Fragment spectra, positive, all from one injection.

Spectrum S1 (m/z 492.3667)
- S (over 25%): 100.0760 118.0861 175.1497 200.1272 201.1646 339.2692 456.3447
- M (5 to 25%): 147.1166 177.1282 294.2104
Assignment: Fragments: 456.3447 C29H46NO3+, 200.1272 C10H18NO3+, 118.0861 C5H12NO2+, 100.0760 C5H10NO+. Composition C29H50NO5+; not identified further. Class: Steroids and steroid derivatives. Observed at 312 s.

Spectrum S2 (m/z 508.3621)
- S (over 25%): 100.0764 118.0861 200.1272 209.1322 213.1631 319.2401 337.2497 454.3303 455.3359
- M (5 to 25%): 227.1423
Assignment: Fragments: 454.3303 C29H44NO3+, 200.1272 C10H18NO3+. Tentative: Val-CA (C29H49NO6, [M+H]+), C1C(O)CCC2(C)C1CC(O)C1C2CC(O)C2(C)C(C(C)CCC(=O)NC(C(=O)O)C(C)C)CCC12, or a close isomer. Observed at 284 s.

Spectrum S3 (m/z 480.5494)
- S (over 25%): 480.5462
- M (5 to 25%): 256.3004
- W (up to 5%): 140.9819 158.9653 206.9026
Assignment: Composition C33H70N+; not identified further. Observed at 504 s.
Candidates for C33H69N [M+H]+, with the chance of each: N-hexadecyl-N-methylhexadecan-1-amine, CCCCCCCCCCCCCCCCN(C)CCCCCCCCCCCCCCCC, p=0.36; N-methyl-N-(14-methylpentadecyl)hexadecan-1-amine, CCCCCCCCCCCCCCCCN(C)CCCCCCCCCCCCCC(C)C, p=0.03; something else, p=0.61

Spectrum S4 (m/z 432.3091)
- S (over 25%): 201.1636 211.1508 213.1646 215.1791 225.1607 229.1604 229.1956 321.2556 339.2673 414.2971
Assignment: Assigned ions: 414.2971 C26H40NO3+, 339.2673 C24H35O+, 229.1604 C16H21O+, 215.1791 C16H23+, 213.1646 C16H21+, 201.1636 C15H21+. Composition C26H42NO4+; not identified further. Observed at 307 s.

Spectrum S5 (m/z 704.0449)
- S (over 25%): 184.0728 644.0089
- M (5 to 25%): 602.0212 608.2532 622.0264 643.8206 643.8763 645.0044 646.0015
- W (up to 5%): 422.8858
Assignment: Fragment formulas: 646.0015 C16H16ClF3N3O19+, 645.0044 C17H17ClF3N2O19+. Formula only (level 4): C19H21ClF3N3O20, [M+H]+. Observed at 765 s.

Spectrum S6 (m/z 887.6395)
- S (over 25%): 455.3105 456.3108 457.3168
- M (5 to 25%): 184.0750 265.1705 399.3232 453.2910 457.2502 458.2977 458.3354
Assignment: Composition C54H88NaO8+; not identified further. Observed at 365 s.

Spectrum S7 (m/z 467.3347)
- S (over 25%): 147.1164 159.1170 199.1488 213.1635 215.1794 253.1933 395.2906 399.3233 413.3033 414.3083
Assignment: Putatively Varanic acid (C27H46O6, [M+H]+): CC(CCC(O)C(C)C(=O)O)C1CCC2C3C(O)CC4CC(O)CCC4(C)C3CC(O)C12C No standard was run, so an isomer is possible. (Lipids and lipid-like molecules / Steroids and steroid derivatives). Observed at 304 s.

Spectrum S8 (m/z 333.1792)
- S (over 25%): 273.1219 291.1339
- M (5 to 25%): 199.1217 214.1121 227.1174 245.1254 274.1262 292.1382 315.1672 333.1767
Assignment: Fragment formulas: 291.1339 C15H19N2O4+, 273.1219 C15H17N2O3+. Likely formula C18H24N2O4 ([M+H]+, ion C18H25N2O4+). Observed at 231 s.

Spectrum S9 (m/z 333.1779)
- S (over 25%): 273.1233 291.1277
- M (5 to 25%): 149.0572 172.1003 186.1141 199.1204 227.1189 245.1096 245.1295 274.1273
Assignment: Main product ions: 273.1233 C15H17N2O3+, 245.1295 C14H17N2O2+, 227.1189 C14H15N2O+. Likely formula C18H24N2O4 ([M+H]+, ion C18H25N2O4+). Observed at 186 s.

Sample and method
Source given for the study: animalia
Acquired on: maXis
Preparation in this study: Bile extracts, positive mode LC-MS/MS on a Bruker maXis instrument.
Method: positive mode LC-MS/MS, maXis
Material: bile
Dataset: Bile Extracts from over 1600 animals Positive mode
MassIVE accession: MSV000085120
